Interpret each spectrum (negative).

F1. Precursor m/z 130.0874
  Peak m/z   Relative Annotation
   87.0452      1.000  C4H7O2-
   73.0295      0.975  C3H5O2-
   71.0139      0.348  C3H3O2-
   68.9981      0.209   C3HO2-
  130.0871      0.197 precursor
   72.0454      0.158  C3H6NO-
  114.0560      0.157 C5H8NO2-
   57.0345      0.147   C3H5O-
   59.0138      0.106  C2H3O2-
   85.0295      0.086  C4H5O2-
  112.0766      0.069 C6H10NO-
  113.0243      0.065
   69.0346      0.042   C4H5O-
   75.0089      0.037
ID: Composition C6H12NO2-; not identified further. Class: Carboxylic acids and derivatives. Confidence 1.00. Energy setting: 27.5.

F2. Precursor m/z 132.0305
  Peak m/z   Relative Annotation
   88.0405      1.000 C3H6NO2-
  132.0303      0.298 precursor
  115.0038      0.246  C4H3O4-
   71.0138      0.168  C3H3O2-
  114.0197      0.053 C4H4NO3-
   72.0091      0.027
   96.9696      0.026
   89.0437      0.021
ID: Best structure, with high confidence: Aspartic acid, NC(CC(=O)O)C(=O)O (C4H7NO4, [M-H]-). Class: Carboxylic acids and derivatives. Confidence 0.97. Energy setting: 27.5.
Structure candidates for C4H7NO4 [M-H]-, most likely first: Aspartic acid, NC(CC(=O)O)C(=O)O, p=0.97; not listed, p=0.03

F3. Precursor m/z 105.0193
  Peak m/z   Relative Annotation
  105.0193      1.000 precursor
   72.9931      0.674   C2HO3-
   75.0087      0.196  C2H3O3-
   59.0138      0.174  C2H3O2-
ID: Composition C3H5O4-; not identified further. Confidence 1.00. Energy setting: 27.5.

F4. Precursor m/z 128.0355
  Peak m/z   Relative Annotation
  128.0355      1.000 precursor
   85.0297      0.053  C4H5O2-
   82.0299      0.032  C4H4NO-
   71.0136      0.029  C3H3O2-
   57.0342      0.015   C3H5O-
   67.0190      0.013   C4H3O-
  124.8879      0.010
ID: Composition C5H6NO3-; not identified further. Confidence 1.00. Energy setting: 27.5.

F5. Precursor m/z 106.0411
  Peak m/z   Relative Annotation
  106.0411      1.000 precursor
   65.0145      0.261   C3HN2-
   64.0192      0.158   C4H2N-
   65.9984      0.010
ID: Likely formula C5H5N3 ([M-H]-, ion C5H4N3-). Confidence 0.95. Energy setting: 27.5.

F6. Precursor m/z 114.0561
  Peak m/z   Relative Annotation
  114.0561      1.000 precursor
   66.0348      0.024   C4H4N-
   68.9957      0.010
  111.9240      0.006
ID: Likely formula C5H9NO2 ([M-H]-, ion C5H8NO2-). Confidence 0.93. Energy setting: 27.5.
Structure candidates for C5H9NO2 [M-H]-, most likely first: N-Allylglycine, C=CCNCC(=O)O, p=0.08; 2-methylprop-2-enylcarbamic acid, C=C(C)CNC(=O)O, p=0.04; not listed, p=0.88

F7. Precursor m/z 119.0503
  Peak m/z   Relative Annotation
  119.0503      1.000 precursor
   93.0346      0.034   C6H5O-
   91.0551      0.009    C7H7-
   89.9294      0.008
ID: Likely formula C8H8O ([M-H]-, ion C8H7O-). Confidence 0.94. Energy setting: 27.5.
Structure candidates for C8H8O [M-H]-, most likely first: 2-Ethenylphenol, C=Cc1ccccc1O, p=0.26; 4-Vinylphenol, [H]C=Cc1ccc(O)cc1, p=0.10; not listed, p=0.64

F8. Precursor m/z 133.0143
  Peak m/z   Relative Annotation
  115.0037      1.000  C4H3O4-
   71.0138      0.621  C3H3O2-
  133.0143      0.250 precursor
   72.9930      0.155   C2HO3-
   89.0245      0.070  C3H5O3-
  116.0073      0.029
   69.9922      0.027
   69.9962      0.022
   87.0088      0.022  C3H3O3-
ID: C4H6O5, seen as [M-H]-. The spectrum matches Malic acid, O=C(O)CC(O)C(=O)O (MSI level 2). A positional isomer or stereoisomer could give the same spectrum. Class: Organic acids and derivatives / Hydroxy acids and derivatives. Energy setting: 27.5.

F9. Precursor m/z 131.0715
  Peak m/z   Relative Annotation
   85.0659      1.000   C5H9O-
  131.0714      0.523 precursor
   73.0294      0.094  C3H5O2-
   69.0345      0.086   C4H5O-
   87.0453      0.046  C4H7O2-
   71.0138      0.037
   86.0693      0.029
  113.0608      0.029
ID: Composition C6H11O3-; not identified further. Confidence 1.00. Energy setting: 27.5.

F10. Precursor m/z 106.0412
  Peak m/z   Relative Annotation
  106.0412      1.000 precursor
   65.0146      0.320   C3HN2-
   64.0194      0.134   C4H2N-
   65.9987      0.024
ID: Likely formula C5H5N3 ([M-H]-, ion C5H4N3-). Confidence 0.95. Energy setting: 27.5.

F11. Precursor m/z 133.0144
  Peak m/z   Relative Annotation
  115.0038      1.000  C4H3O4-
   71.0138      0.657  C3H3O2-
  133.0144      0.304 precursor
   72.9931      0.161   C2HO3-
   89.0246      0.072  C3H5O3-
  116.0070      0.026
   87.0089      0.020
ID: Composition C4H5O5-; not identified further. Class: Hydroxy acids and derivatives. Confidence 1.00. Energy setting: 27.5.

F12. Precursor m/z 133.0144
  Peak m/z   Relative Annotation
  115.0038      1.000  C4H3O4-
   71.0138      0.645  C3H3O2-
  133.0143      0.291 precursor
   72.9930      0.145   C2HO3-
   89.0245      0.086  C3H5O3-
  116.0072      0.036
  107.0361      0.021
   87.0088      0.020  C3H3O3-
ID: C4H6O5, seen as [M-H]-. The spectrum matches Malic acid, O=C(O)CC(O)C(=O)O (MSI level 2). Compound class: Organic acids and derivatives / Hydroxy acids and derivatives. Energy setting: 27.5.

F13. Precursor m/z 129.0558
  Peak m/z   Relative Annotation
  129.0558      1.000 precursor
   85.0297      0.439  C4H5O2-
   83.0502      0.134   C5H7O-
   55.0185      0.109   C3H3O-
ID: Composition C6H9O3-; not identified further. Confidence 1.00. Energy setting: 27.5.

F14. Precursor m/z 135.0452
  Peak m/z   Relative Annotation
  135.0452      1.000 precursor
  107.0504      0.095   C7H7O-
   93.0344      0.035   C6H5O-
  108.0218      0.025 C6H4O2-•
   75.0085      0.023
  106.0424      0.021  C7H6O-•
  117.0346      0.018   C8H5O-
   69.0346      0.017   C4H5O-
   71.0139      0.013  C3H3O2-
   91.0554      0.013    C7H7-
  117.0078      0.010
   85.0297      0.009  C4H5O2-
  108.0456      0.009
  123.0448      0.008
   55.0279      0.006
   59.0137      0.006  C2H3O2-
   65.9984      0.006
   73.0294      0.006
   89.0246      0.006
   92.0508      0.006
  109.1120      0.005
ID: Likely formula C8H8O2 ([M-H]-, ion C8H7O2-). Class: Benzene and substituted derivatives. Confidence 0.96. Energy setting: 27.5.
Structure candidates for C8H8O2 [M-H]-, most likely first: 4-Hydroxyphenylacetaldehyde, O=CCc1ccc(O)cc1, p=0.35; 3,4-Dihydroxystyrene, C=Cc1ccc(O)c(O)c1, p=0.07; 4-(hydroxymethylidene)-5-methylidenecyclohex-2-en-1-one, C=C1CC(=O)C=CC1=CO, p=0.07; Phenylacetic acid, O=C(O)Cc1ccccc1, p=0.05; 1-phenylethene-1,2-diol, OC=C(O)c1ccccc1, p=0.05; not listed, p=0.41

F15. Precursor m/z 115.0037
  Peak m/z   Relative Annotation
   71.0138      1.000  C3H3O2-
  115.0037      0.155 precursor
   67.0421      0.036
   84.0382      0.035
ID: Likely formula C4H4O4 ([M-H]-, ion C4H3O4-). Confidence 0.98. Energy setting: 27.5.
Structure candidates for C4H4O4 [M-H]-, most likely first: Fumaric acid, O=C(O)C=CC(=O)O, p=0.48; 2-methyl-3-oxooxirane-2-carboxylic acid, CC1(C(=O)O)OC1=O, p=0.06; 3-hydroxy-4-oxobut-2-enoic acid, O=CC(O)=CC(=O)O, p=0.05; not listed, p=0.41

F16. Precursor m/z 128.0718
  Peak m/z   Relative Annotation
  128.0718      1.000 precursor
   67.0190      0.013   C4H3O-
   85.0294      0.011  C4H5O2-
   82.0294      0.006  C4H4NO-
  108.0415      0.006
ID: Likely formula C6H11NO2 ([M-H]-, ion C6H10NO2-). Confidence 0.98. Energy setting: 27.5.

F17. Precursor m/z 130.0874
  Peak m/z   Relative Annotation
  130.0874      1.000 precursor
   88.0403      0.050 C3H6NO2-
   87.0452      0.025  C4H7O2-
   73.0295      0.020  C3H5O2-
   71.0062      0.018
  114.0196      0.015
   78.0817      0.007
  116.8482      0.007
   70.0391      0.006
ID: Composition C6H12NO2-; not identified further. Class: Carboxylic acids and derivatives. Confidence 1.00. Energy setting: 27.5.

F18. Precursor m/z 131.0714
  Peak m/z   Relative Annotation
   85.0659      1.000   C5H9O-
  131.0714      0.533 precursor
   73.0294      0.140  C3H5O2-
   71.0137      0.052  C3H3O2-
   87.0451      0.052  C4H7O2-
   69.0346      0.044   C4H5O-
   86.0694      0.028
ID: Composition C6H11O3-; not identified further. Confidence 1.00. Energy setting: 27.5.

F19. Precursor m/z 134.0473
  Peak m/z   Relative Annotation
  134.0473      1.000 precursor
  107.0364      0.281  C4H3N4-
   92.0254      0.071  C4H2N3-
   69.9859      0.018
  116.0068      0.007
  108.0399      0.006
ID: Composition C5H4N5-; not identified further. Confidence 1.00. Energy setting: 27.5.

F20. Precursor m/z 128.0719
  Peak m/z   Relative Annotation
  128.0718      1.000 precursor
   82.0298      0.012  C4H4NO-
   85.0294      0.012  C4H5O2-
  101.0234      0.009
ID: Likely formula C6H11NO2 ([M-H]-, ion C6H10NO2-). Confidence 0.98. Energy setting: 27.5.

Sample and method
Species named by the depositors: Zanthoxylum armatum
Instrument: Q Exactive
Title: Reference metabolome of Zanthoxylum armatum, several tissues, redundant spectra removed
